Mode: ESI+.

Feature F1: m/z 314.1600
282.1335 100 C14H20NO5+ loss of CH4O
222.1126 75 C12H16NO3+ loss of C3H8O3
279.1227 48 C15H19O5+ loss of H2O + NH3
297.1331 45 C15H21O6+ loss of NH3
296.1493 32 C15H22NO5+ loss of H2O
314.1609 32 precursor
264.1230 27 C14H18NO4+ loss of CH6O2
233.1174 25 C14H17O3+ loss of CH7NO3
254.1389 24 C13H20NO4+ loss of C2H4O2
261.1120 22 C15H17O4+ loss of 2 H2O + NH3
Interpretation: Ion formula C15H24NO6+; adduct and structure open. (p = 1.00). RT 258 s.

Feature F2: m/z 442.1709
407.1329 100 C20H23O9+ loss of H2O + NH3
361.1277 63 C19H21O7+ loss of CH7NO3
407.1730 61
389.1607 61
389.1218 59
425.1364 52
379.1388 48 C19H23O8+ loss of CH5NO2
361.1655 46
343.1544 45
315.1226 37 C18H19O5+
Interpretation: Ion C20H28NO10+, likely [M+NH4]+ of C20H24O10; structure open. (p = 0.95). RT 277 s.

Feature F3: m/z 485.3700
485.3706 100 precursor
100.1121 43 C6H14N+
210.1490 29 C12H20NO2+
209.1650 19 C12H21N2O+
182.1541 7 C11H20NO+
259.2018 6 C13H27N2O3+
227.1755 5 C12H23N2O2+
453.3436 5 C24H45N4O4+ loss of CH4O
467.3601 4 C25H47N4O4+ loss of H2O
242.1754 4 C13H24NO3+
Interpretation: Ion C25H49N4O5+, likely [M+H]+ of C25H48N4O5; structure open. Likely class: Carboxylic acids and derivatives. (p = 0.99). RT 254 s.

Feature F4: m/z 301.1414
89.0599 100 C4H9O2+
90.0187 67
107.0259 40 C4H8ClO+
133.0860 39 C6H13O3+
87.0442 26 C4H7O2+
284.1347 26
151.0521 19 C6H12ClO2+
222.0974 10
195.0788 7 C8H16ClO3+
205.0862 6
Interpretation: Ion C12H26ClO6+, likely [M+H]+ of C12H25ClO6; structure open. Likely class: Organooxygen compounds. (p = 0.90). RT 260 s.
Chance of each structure for C12H25ClO6 [M+H]+: OCCOCCOCCOCCOCCOCCCl, p=0.48; none of these, p=0.52

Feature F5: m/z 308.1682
221.0996 100 C13H17OS+ loss of C4H9NO
151.0213 46 C8H7OS+
308.1690 16 precursor
88.0758 7 C4H10NO+
147.0653 5
203.0890 5 C13H15S+
129.0546 5
Interpretation: Ion formula C17H26NO2S+; adduct and structure open. (p = 0.97). RT 319 s.

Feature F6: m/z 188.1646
135.1169 100 C10H15+ loss of 2 H2O + NH3
153.1275 73 C10H17O+ loss of H2O + NH3
107.0856 32 C8H11+ loss of C2H11NO2
97.0649 31 C6H9O+ loss of C4H13NO
93.0700 24 C7H9+ loss of C3H13NO2
95.0856 24 C7H11+ loss of C3H11NO2
170.1541 23 C10H20NO+ loss of H2O
81.0701 20 C6H9+
83.0857 17 C6H11+
111.1169 17 C8H15+ loss of C2H7NO2
Interpretation: Ion formula C10H22NO2+; adduct and structure open. (p = 1.00). RT 298 s.

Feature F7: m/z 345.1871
90.0186 100 C2H4NO3+
89.0598 99 C4H9O2+
133.0860 53 C6H13O3+
182.1176 44 C10H16NO2+
328.1606 37 C12H26NO9+ loss of NH3
87.0442 34 C4H7O2+
313.1761 25
281.1498 25
100.0393 23 C4H6NO2+
222.0974 19
Interpretation: Ion C12H29N2O9+, likely [M+NH4]+ of C12H25NO9; structure open. (p = 0.93). RT 279 s.
Chance of each structure for C12H25NO9 [M+NH4]+: O=[N+]([O-])OCCOCCOCCOCCOCCOCCO (in silico), p=0.12; none of these, p=0.88

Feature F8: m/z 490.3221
89.0599 100 C4H9O2+
103.0755 99 C5H11O2+
133.0861 69 C6H13O3+
437.1387 52
409.1505 48
391.1368 42
455.1519 41
377.1224 40
147.1017 40 C7H15O3+
423.1250 31
Interpretation: Ion C21H48NO11+, likely [M+NH4]+ of C21H44O11; structure open. (p = 0.96). RT 272 s.
Chance of each structure for C21H44O11 [M+NH4]+: COCCOCCOCCOCCOCCOCCOCCOCCOCCOCCO, p=0.18; none of these, p=0.82

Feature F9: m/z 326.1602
280.1545 100 C15H22NO4+ loss of CH2O2
326.1598 96 precursor
80.0497 23 C5H6N+
175.1118 19 C12H15O+
202.1227 18 C13H16NO+
309.1355 17
207.1383 17 C13H19O2+
262.1443 17 C15H20NO3+ loss of CH2O2 + H2O
161.0962 16 C11H13O+
166.0865 16 C9H12NO2+
Interpretation: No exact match. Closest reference: 3-Pyrrolidineacetic acid, 2-carboxy-4-[(1Z,3E,5R)-5-carboxy-1-methyl-1,3-hexadien-1-yl]-, (2S,3S,4S)-, CC(=CC=CC(C)C(=O)O)C1CNC(C(=O)O)C1CC(=O)O ([M+H]+ 312.1442), shifted by +14.0157 (+CH2). Likely C16H23NO6, observed as [M+H]+. The link is tentative. RT 241 s.

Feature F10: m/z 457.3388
457.3389 100 precursor
100.1122 36 C6H14N+
182.1178 22 C10H16NO2+
209.1651 12 C12H21N2O+
210.1491 6 C12H20NO2+
425.3126 6 C22H41N4O4+ loss of CH4O
100.0394 5 C4H6NO2+
214.1441 5 C11H20NO3+
309.1813 5
231.1706 4 C11H23N2O3+
Interpretation: Ion C23H45N4O5+, likely [M+H]+ of C23H44N4O5; structure open. Likely class: Carboxylic acids and derivatives. (p = 0.97). RT 225 s.
Chance of each structure for C23H44N4O5 [M+H]+: COC(=O)CCC(=O)NCCCCCCNC(=O)CCCCC(=O)NCCCCCCN (in silico), p=0.16; none of these, p=0.84

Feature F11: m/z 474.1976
202.1801 100 C11H24NO2+
89.0598 62 C4H9O2+
421.1474 60
439.1606 56 C21H27O10+ loss of H2O + NH3
393.1574 45
117.0546 43 C5H9O3+
133.0860 38 C6H13O3+
379.1385 38 C19H23O8+ loss of C2H9NO3
131.0704 36 C6H11O3+
375.1440 35 C20H23O7+ loss of CH9NO4
Interpretation: Ion formula C21H32NO11+; adduct and structure open. (p = 0.95). RT 289 s.

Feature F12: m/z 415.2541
89.0599 100 C4H9O2+
133.0860 58 C6H13O3+
177.1123 11 C8H17O4+
87.0442 6 C4H7O2+
Interpretation: Tentative: Nonaethylene glycol (C18H38O10, [M+H]+), OCCOCCOCCOCCOCCOCCOCCOCCOCCO, or a close isomer. Compound class: Organooxygen compounds. RT 222 s.

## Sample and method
Source given for the study: Ocean Environmental Samples
Acquired on: Q Exactive
Method: Q Exactive
Study: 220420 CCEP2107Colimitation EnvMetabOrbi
